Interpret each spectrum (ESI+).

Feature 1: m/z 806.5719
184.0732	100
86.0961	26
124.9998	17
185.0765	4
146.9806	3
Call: Lipid PC 38:6 (C46H80NO8P, [M+H]+); chains and positions are not fixed. Confidence 0.98. tR 287 s.
Annotated peaks: 86.0961 C5H12N+; 124.9998 C2H6O4P+; 184.0732 C5H15NO4P+

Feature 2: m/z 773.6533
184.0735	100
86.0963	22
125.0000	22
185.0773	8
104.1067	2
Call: Level 3: SM 39:1;O2 | C44H89N2O6P | [M+H]+. Sum composition; the individual chains are not resolved. tR 288 s.
Annotated peaks: 86.0963 C5H12N+; 125.0000 C2H6O4P+; 184.0735 C5H15NO4P+

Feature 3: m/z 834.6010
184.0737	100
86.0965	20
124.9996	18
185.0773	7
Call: [M+H]+ of PC 40:6, C48H84NO8P (rule-based lipid annotation). tR 306 s.
Annotated peaks: 86.0965 C5H12N+; 124.9996 C2H6O4P+; 184.0737 C5H15NO4P+

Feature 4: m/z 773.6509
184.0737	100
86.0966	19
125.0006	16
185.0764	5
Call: Lipid: SM 39:1;O2 (C44H89N2O6P, [M+H]+). tR 285 s.
Annotated peaks: 86.0966 C5H12N+; 125.0006 C2H6O4P+; 184.0737 C5H15NO4P+

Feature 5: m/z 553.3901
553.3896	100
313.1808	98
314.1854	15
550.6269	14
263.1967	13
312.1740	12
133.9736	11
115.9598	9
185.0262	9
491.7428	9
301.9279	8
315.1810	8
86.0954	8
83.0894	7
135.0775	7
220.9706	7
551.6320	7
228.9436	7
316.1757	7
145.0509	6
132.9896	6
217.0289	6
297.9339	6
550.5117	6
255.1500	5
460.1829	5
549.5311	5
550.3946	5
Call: Ion C30H58NaO5S+, likely [M+Na]+ of C30H58O5S; structure open. Class: Carboxylic acids and derivatives. This ion alone may not settle the call. Confidence 0.93. tR 314 s.
Annotated peaks: 135.0775 C7H12NaO+; 145.0509 C6H9O4+; 263.1967 C15H28NaO2+; 553.3896 C30H58NaO5S+ precursor

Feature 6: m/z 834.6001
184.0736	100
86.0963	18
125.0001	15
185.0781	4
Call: PC 40:6, C48H84NO8P, [M+H]+; phosphatidylcholine by its class-specific fragments. tR 279 s.
Annotated peaks: 86.0963 C5H12N+; 125.0001 C2H6O4P+; 184.0736 C5H15NO4P+

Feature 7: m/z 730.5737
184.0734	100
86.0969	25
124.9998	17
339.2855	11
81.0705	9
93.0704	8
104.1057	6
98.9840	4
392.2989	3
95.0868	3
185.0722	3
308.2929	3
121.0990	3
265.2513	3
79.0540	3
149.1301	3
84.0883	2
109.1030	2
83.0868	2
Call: The ion is C41H81NO7P+. Class: Glycerophospholipids. Confidence 0.99. tR 292 s.
Annotated peaks: 81.0705 C6H9+; 86.0969 C5H12N+; 93.0704 C7H9+; 104.1057 C5H14NO+; 124.9998 C2H6O4P+; 184.0734 C5H15NO4P+

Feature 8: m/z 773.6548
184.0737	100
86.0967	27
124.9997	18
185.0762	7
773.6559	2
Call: Lipid: SM 39:1;O2 (C44H89N2O6P, [M+H]+). tR 298 s.
Annotated peaks: 86.0967 C5H12N+; 184.0737 C5H15NO4P+; 773.6559 C44H90N2O6P+ precursor

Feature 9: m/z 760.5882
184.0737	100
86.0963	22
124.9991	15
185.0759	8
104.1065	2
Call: [M+H]+ of PC 34:1, C42H82NO8P (rule-based lipid annotation). tR 319 s.
Annotated peaks: 86.0963 C5H12N+; 124.9991 C2H6O4P+; 184.0737 C5H15NO4P+

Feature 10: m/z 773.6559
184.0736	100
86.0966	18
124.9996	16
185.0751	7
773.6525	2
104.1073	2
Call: sphingomyelin; SM 39:1;O2; C44H89N2O6P; [M+H]+. tR 286 s.
Annotated peaks: 86.0966 C5H12N+; 184.0736 C5H15NO4P+; 773.6525 C44H90N2O6P+ precursor

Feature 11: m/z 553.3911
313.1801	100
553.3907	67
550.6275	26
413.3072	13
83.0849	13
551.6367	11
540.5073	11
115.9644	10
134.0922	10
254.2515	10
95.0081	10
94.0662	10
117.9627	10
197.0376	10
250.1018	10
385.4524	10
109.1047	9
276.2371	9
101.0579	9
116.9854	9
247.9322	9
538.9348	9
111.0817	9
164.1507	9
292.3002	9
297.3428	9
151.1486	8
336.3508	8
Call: Ion C30H58NaO5S+, likely [M+Na]+ of C30H58O5S; structure open. Class: Carboxylic acids and derivatives. This ion alone may not settle the call. Confidence 0.93. tR 317 s.
Annotated peaks: 83.0849 C6H11+; 111.0817 C7H11O+; 151.1486 C11H19+; 313.1801 C15H30NaO3S+; 553.3907 C30H58NaO5S+ precursor

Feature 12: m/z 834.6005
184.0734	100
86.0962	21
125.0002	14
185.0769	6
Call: Lipid: PC 40:6 (C48H84NO8P, [M+H]+). tR 287 s.
Annotated peaks: 86.0962 C5H12N+; 125.0002 C2H6O4P+; 184.0734 C5H15NO4P+

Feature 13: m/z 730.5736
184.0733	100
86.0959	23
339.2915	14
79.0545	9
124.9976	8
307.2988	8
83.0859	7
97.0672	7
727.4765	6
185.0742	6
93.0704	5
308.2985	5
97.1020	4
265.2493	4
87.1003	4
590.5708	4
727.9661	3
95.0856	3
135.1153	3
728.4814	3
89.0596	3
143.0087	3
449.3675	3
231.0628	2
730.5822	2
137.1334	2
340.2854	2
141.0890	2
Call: The ion is C41H81NO7P+. Class: Glycerophospholipids. Confidence 0.97. tR 310 s.
Annotated peaks: 79.0545 C6H7+; 83.0859 C6H11+; 86.0959 C5H12N+; 93.0704 C7H9+; 97.1020 C7H13+; 184.0733 C5H15NO4P+; 307.2988 C21H39O+; 339.2915 C21H39O3+; 730.5822 C41H81NO7P+ precursor

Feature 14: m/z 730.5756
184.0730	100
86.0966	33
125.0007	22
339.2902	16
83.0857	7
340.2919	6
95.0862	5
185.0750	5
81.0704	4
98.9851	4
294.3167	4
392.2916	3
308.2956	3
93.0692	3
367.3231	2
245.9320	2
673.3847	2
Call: The ion is C41H81NO7P+. Class: Glycerophospholipids. Confidence 0.99. tR 281 s.
Annotated peaks: 81.0704 C6H9+; 83.0857 C6H11+; 86.0966 C5H12N+; 95.0862 C7H11+; 98.9851 H4O4P+; 125.0007 C2H6O4P+; 184.0730 C5H15NO4P+; 339.2902 C21H39O3+

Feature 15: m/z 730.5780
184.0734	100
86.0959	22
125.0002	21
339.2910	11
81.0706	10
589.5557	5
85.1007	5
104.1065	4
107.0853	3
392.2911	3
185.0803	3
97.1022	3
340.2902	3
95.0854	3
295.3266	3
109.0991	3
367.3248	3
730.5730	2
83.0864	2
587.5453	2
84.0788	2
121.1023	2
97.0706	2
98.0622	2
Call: The ion is C41H81NO7P+. Class: Glycerophospholipids. Confidence 0.99. tR 299 s.
Annotated peaks: 81.0706 C6H9+; 85.1007 C6H13+; 86.0959 C5H12N+; 104.1065 C5H14NO+; 125.0002 C2H6O4P+; 184.0734 C5H15NO4P+; 339.2910 C21H39O3+; 589.5557 C39H73O3+; 730.5730 C41H81NO7P+ precursor

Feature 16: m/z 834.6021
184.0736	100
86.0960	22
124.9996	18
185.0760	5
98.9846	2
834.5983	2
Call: PC 40:6, C48H84NO8P, [M+H]+; phosphatidylcholine by its class-specific fragments. tR 305 s.
Annotated peaks: 86.0960 C5H12N+; 124.9996 C2H6O4P+; 184.0736 C5H15NO4P+; 834.5983 C48H85NO8P+ precursor

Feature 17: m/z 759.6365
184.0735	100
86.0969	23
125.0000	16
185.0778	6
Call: SM 38:1;O2, C43H87N2O6P, [M+H]+; sphingomyelin by its class-specific fragments. Sum composition; the individual chains are not resolved. tR 313 s.
Annotated peaks: 86.0969 C5H12N+; 184.0735 C5H15NO4P+

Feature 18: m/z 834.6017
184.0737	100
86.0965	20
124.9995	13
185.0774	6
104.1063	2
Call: PC 40:6, C48H84NO8P, [M+H]+; phosphatidylcholine by its class-specific fragments. Sum composition; the individual chains are not resolved. tR 286 s.
Annotated peaks: 86.0965 C5H12N+; 124.9995 C2H6O4P+; 184.0737 C5H15NO4P+

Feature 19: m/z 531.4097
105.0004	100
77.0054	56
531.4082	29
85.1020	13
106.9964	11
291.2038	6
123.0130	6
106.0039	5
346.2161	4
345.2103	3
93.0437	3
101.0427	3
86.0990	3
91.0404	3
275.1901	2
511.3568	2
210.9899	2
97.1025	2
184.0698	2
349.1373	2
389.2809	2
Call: Ion C30H59O5S+, likely [M+H]+ of C30H58O5S; structure open. Class: Carboxylic acids and derivatives. Confidence 0.94. tR 316 s.
Candidates for C30H58O5S [M+H]+, with the chance of each: Didodecyl 3,3'-sulphinylbispropionate, CCCCCCCCCCCCOC(=O)CC[S+]([O-])CCC(=O)OCCCCCCCCCCCC 30%; CCCCCCCCCCCCOC(=O)CCSCCC(=O)OCCCCCCC(O)CCCCC 4%; CCCCCCCCCCCCOC(=O)CCSCC(O)C(=O)OCCCCCCCCCCCC 3%; CCCCCCCCCCCCOC(=O)CCSCCC(=O)OCCCCCCCCCCCCO (in silico) 3%; none of these 60%
Annotated peaks: 77.0054 C2H5OS+; 85.1020 C6H13+; 105.0004 C3H5O2S+; 531.4082 C30H59O5S+ precursor

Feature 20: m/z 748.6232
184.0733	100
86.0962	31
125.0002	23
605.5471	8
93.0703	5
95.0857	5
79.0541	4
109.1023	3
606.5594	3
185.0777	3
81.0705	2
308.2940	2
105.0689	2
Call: Lipid: PC O-34:0 (C42H86NO7P, [M+H]+). Sum composition; the individual chains are not resolved. tR 324 s.
Annotated peaks: 86.0962 C5H12N+; 93.0703 C7H9+; 95.0857 C7H11+; 125.0002 C2H6O4P+; 184.0733 C5H15NO4P+

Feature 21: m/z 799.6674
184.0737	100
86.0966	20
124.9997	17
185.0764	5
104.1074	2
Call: [M+H]+ of SM 41:2;O2, C46H91N2O6P (rule-based lipid annotation). tR 304 s.
Annotated peaks: 86.0966 C5H12N+; 184.0737 C5H15NO4P+

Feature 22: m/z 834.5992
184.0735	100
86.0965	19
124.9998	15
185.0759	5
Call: [M+H]+ of PC 40:6, C48H84NO8P (rule-based lipid annotation). tR 281 s.
Annotated peaks: 86.0965 C5H12N+; 124.9998 C2H6O4P+; 184.0735 C5H15NO4P+

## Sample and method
MS platform: maXis
Run type: blank
Study: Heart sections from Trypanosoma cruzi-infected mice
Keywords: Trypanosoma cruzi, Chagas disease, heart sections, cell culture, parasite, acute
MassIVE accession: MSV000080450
